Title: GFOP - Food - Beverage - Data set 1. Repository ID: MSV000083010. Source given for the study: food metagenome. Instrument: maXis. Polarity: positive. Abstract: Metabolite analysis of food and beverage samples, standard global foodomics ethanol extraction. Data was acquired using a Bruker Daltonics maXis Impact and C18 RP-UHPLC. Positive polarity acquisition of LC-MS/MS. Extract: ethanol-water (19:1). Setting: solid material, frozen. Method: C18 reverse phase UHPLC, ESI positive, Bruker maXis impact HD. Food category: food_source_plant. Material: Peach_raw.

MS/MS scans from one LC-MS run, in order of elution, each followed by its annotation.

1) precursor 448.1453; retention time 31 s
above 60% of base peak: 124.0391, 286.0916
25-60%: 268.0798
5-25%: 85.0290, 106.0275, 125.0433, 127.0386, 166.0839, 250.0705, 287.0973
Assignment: Likely formula C18H25NO12 ([M+H]+, ion C18H26NO12+).
Structure candidates for C18H25NO12 [M+H]+, most likely first: O=C(OCC1OC(OC2(CO)OC(CO)C(O)C2O)C(O)C(O)C1O)c1cccnc1 (in silico): 16% | O=C(OCC1OC(OC2OC(CO)C(O)C(O)C2O)C(O)C(O)C1O)c1cccnc1 (in silico): 5% | none of these: 79%
Peak assignments: 85.0290 = C4H5O2+ | 106.0275 = C6H4NO+ | 124.0391 = C6H6NO2+ | 127.0386 = C6H7O3+ | 250.0705 = C12H12NO5+ (loss of C6H14O7) | 268.0798 = C12H14NO6+ (loss of C6H12O6) | 286.0916 = C12H16NO7+ (loss of C6H10O5)

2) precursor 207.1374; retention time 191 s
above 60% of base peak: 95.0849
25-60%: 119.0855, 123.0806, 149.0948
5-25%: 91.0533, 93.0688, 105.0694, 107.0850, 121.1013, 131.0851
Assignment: Ion formula C13H19O2+; adduct and structure open.
Peak assignments: 91.0533 = C7H7+ (loss of C6H12O2) | 93.0688 = C7H9+ (loss of C6H10O2) | 95.0849 = C7H11+ (loss of C6H8O2) | 105.0694 = C8H9+ (loss of C5H10O2) | 107.0850 = C8H11+ (loss of C5H8O2) | 119.0855 = C9H11+ (loss of C4H8O2) | 121.1013 = C9H13+ (loss of C4H6O2) | 123.0806 = C8H11O+ (loss of C5H8O) | 131.0851 = C10H11+ (loss of C3H8O2) | 149.0948 = C10H13O+ (loss of C3H6O)

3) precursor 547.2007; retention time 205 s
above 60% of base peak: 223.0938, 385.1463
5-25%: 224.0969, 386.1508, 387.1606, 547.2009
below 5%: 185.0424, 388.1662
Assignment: Likely formula C22H36O14 ([M+Na]+, ion C22H36NaO14+).
Peak assignments: 223.0938 = C10H16NaO4+ | 385.1463 = C16H26NaO9+ (loss of C6H10O5) | 387.1606 = C16H28NaO9+ (loss of C6H8O5) | 547.2009 = precursor

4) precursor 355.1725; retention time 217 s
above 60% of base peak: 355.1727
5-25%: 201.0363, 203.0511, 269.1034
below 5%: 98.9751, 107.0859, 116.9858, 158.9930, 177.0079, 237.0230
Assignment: Likely formula C16H28O7 ([M+Na]+, ion C16H28NaO7+).
Peak assignments: 107.0859 = C8H11+ | 201.0363 = C6H10NaO6+ (loss of C10H18O) | 203.0511 = C6H12NaO6+ (loss of C10H16O) | 355.1727 = precursor

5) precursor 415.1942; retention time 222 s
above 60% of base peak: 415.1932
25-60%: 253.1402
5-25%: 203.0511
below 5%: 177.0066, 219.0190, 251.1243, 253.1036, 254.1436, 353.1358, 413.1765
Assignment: Likely formula C18H32O9 ([M+Na]+, ion C18H32NaO9+).
Peak assignments: 203.0511 = C6H12NaO6+ | 251.1243 = C12H20NaO4+ (loss of C6H12O5) | 253.1402 = C12H22NaO4+ (loss of C6H10O5) | 415.1932 = precursor

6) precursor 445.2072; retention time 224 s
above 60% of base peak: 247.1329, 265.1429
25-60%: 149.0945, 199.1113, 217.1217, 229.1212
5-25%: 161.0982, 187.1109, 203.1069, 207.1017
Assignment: Likely formula C21H32O10 ([M+H]+, ion C21H33O10+).
Structure candidates for C21H32O10 [M+H]+, most likely first: dihydrophaseic acid 4-O-glucoside, CC(C=CC1(O)C2(C)COC1(C)CC(OC1OC(CO)C(O)C(O)C1O)C2)=CC(=O)O: 45% | CC1C2(OC3OC(CO)C(O)C(O)C3O)CC34CC(=O)OC3(CC(O)C4C)C1(C)CO2: 5% | none of these: 50%
Peak assignments: 187.1109 = C13H15O+ | 199.1113 = C14H15O+ | 203.1069 = C13H15O2+ | 207.1017 = C12H15O3+ | 217.1217 = C14H17O2+ | 229.1212 = C15H17O2+ | 247.1329 = C15H19O3+ (loss of C6H14O7) | 265.1429 = C15H21O4+ (loss of C6H12O6)

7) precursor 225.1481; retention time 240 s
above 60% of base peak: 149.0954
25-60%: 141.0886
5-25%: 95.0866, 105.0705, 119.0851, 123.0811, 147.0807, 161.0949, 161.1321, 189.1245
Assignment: Likely formula C13H20O3 ([M+H]+, ion C13H21O3+).
Peak assignments: 105.0705 = C8H9+ (loss of C5H12O3) | 119.0851 = C9H11+ (loss of C4H10O3) | 123.0811 = C8H11O+ (loss of C5H10O2) | 147.0807 = C10H11O+ (loss of C3H10O2) | 149.0954 = C10H13O+ (loss of C3H8O2) | 161.0949 = C11H13O+ (loss of C2H8O2) | 161.1321 = C12H17+ (loss of CH2O2 + H2O)

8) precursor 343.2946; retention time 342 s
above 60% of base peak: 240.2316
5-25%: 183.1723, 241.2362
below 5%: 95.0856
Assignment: Ion formula C19H39N2O3+; adduct and structure open.
Peak assignments: 95.0856 = C7H11+ | 240.2316 = C15H30NO+ (loss of C4H9NO2)

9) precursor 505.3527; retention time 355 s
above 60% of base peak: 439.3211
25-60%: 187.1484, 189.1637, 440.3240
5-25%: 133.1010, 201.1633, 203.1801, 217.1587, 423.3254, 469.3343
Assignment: Likely formula C30H48O6 ([M+H]+, ion C30H49O6+).
Peak assignments: 133.1010 = C10H13+ | 187.1484 = C14H19+ | 189.1637 = C14H21+ | 201.1633 = C15H21+ | 217.1587 = C15H21O+ | 423.3254 = C29H43O2+ (loss of CH6O4) | 439.3211 = C29H43O3+ (loss of CH6O3)

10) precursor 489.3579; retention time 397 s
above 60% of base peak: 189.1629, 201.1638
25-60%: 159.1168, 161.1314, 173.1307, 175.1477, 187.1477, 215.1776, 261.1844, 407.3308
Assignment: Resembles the [M+H]+ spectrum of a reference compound (C=C(C)C1CCC2(C(=O)O)CCC3(C)C(CCC4C5(C)CCC(=O)C(C)(C)C5C(O)CC43C)C12, m/z 471.3469); the precursor differs by +H2O. Ion formula C30H49O5+. Most simply water added: a hydrated form, or a less dehydrated ion of the same compound, position undetermined. Treat the relationship as a lead only.
Peak assignments: 159.1168 = C12H15+ | 161.1314 = C12H17+ | 175.1477 = C13H19+ | 187.1477 = C14H19+ | 189.1629 = C14H21+ | 201.1638 = C15H21+ | 407.3308 = C29H43O+ (loss of CH6O4)

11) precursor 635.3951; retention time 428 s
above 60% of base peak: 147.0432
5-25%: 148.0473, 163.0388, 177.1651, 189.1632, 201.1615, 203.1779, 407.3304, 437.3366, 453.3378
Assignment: Likely formula C39H54O7 ([M+H]+, ion C39H55O7+).
Structure candidates for C39H54O7 [M+H]+, most likely first: 3-O-trans-p-coumaroyltormentic acid, CC1CCC2(C(=O)O)CCC3(C)C(=CCC4C5(C)CC(O)C(OC(=O)C=Cc6ccc(O)cc6)C(C)(C)C5CCC43C)C2C1(C)O: 7% | CC1(C)CCC2(C(=O)O)CCC3(C)C(=CCC4C5(C)CC(O)C(O)C(C)(COC(=O)C=Cc6ccc(O)cc6)C5CCC43C)C2C1: 6% | none of these: 87%
Peak assignments: 147.0432 = C9H7O2+ | 163.0388 = C9H7O3+ | 189.1632 = C14H21+ | 203.1779 = C15H23+ | 407.3304 = C29H43O+

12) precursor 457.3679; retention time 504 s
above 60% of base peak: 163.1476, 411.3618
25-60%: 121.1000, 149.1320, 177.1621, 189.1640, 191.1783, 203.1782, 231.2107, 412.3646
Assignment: Likely formula C30H48O3 ([M+H]+, ion C30H49O3+).
Structure candidates for C30H48O3 [M+H]+, most likely first: Oleanolic acid, CC1(C)CCC2(C(=O)O)CCC3(C)C(=CCC4C5(C)CCC(O)C(C)(C)C5CCC43C)C2C1: 30% | Ursolic acid, CC1CCC2(C(=O)O)CCC3(C)C(=CCC4C5(C)CCC(O)C(C)(C)C5CCC43C)C2C1C: 15% | CC(C)=C1CCC2(C(=O)O)CCC3(C)C(CCC4C5(C)CCC(O)C(C)(C)C5CCC43C)C12: 8% | 28-oxoallobetulin, CC1(C)CCC23CCC4(C)C(CCC5C6(C)CCC(O)C(C)(C)C6CCC54C)C2C1OC3=O: 4% | Maprounic acid, CC1(C)CCC2(C(=O)O)CC=C3C(C)(CCC4C3(C)CCC3C(C)(C)C(O)CCC43C)C2C1: 3% | none of these: 40%
Peak assignments: 121.1000 = C9H13+ | 149.1320 = C11H17+ | 163.1476 = C12H19+ | 189.1640 = C14H21+ | 191.1783 = C14H23+ | 203.1782 = C15H23+ | 231.2107 = C17H27+ | 411.3618 = C29H47O+ (loss of CH2O2)

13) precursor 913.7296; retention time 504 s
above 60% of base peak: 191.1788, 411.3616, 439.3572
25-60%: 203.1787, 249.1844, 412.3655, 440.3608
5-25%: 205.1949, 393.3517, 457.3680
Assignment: Ion formula C60H97O6+; adduct and structure open.
Peak assignments: 191.1788 = C14H23+ | 203.1787 = C15H23+ | 205.1949 = C15H25+ | 249.1844 = C16H25O2+ | 393.3517 = C29H45+ | 411.3616 = C29H47O+ | 439.3572 = C30H47O2+ | 457.3680 = C30H49O3+

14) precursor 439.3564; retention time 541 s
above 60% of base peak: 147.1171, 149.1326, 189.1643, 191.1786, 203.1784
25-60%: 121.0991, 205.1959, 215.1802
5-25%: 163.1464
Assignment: Ion formula C30H47O2+; adduct and structure open.
Structure candidates for C30H48O3 [M+H-H2O]+, most likely first: Dulcioic acid, CC1C(C(=O)O)CCC2(C)CCC3(C)C(=CCC4C5(C)CCC(O)C(C)(C)C5CCC43C)C12: 11% | Maprounic acid b805169k075, CC1CCC2(C)CCC3(C)C(=CCC4C5(C)CCC(O)C(C)(C)C5CCC43C)C2C1C(=O)O: 10% | Ursolic acid (Malol), CC1CC(C(=O)O)C2CCC3(C)C(=CCC4C5(C)CCC(O)C(C)(C)C5CCC43C)C2C1C: 8% | Katonic acid, CC1(C(=O)O)CCC2(C)CCC3(C)C(=CCC4C5(C)CCC(O)C(C)(C)C5CCC43C)C2C1: 6% | Oleanolic Acid (Caryophyllin), CC1(C)CC(C(=O)O)C2CCC3(C)C(=CCC4C5(C)CCC(O)C(C)(C)C5CCC43C)C2C1: 6% | none of these: 59%
Peak assignments: 147.1171 = C11H15+ | 149.1326 = C11H17+ | 191.1786 = C14H23+ | 203.1784 = C15H23+

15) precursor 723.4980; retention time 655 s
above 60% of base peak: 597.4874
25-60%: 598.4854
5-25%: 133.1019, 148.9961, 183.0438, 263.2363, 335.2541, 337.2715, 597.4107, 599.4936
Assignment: Likely formula C41H71O8P ([M+H]+, ion C41H72O8P+).
Structure candidates for C41H71O8P [M+H]+, most likely first: CCC=CCC=CCC=CCCCCCCCC(=O)OC(COC(=O)CCCCCCCC=CCC=CCCCCC)COP(=O)(O)OCC: 30% | none of these: 70%
Peak assignments: 183.0438 = C12H7O2+ | 263.2363 = C18H31O+ | 337.2715 = C21H37O3+ | 597.4874 = C39H65O4+ (loss of C2H7O4P)
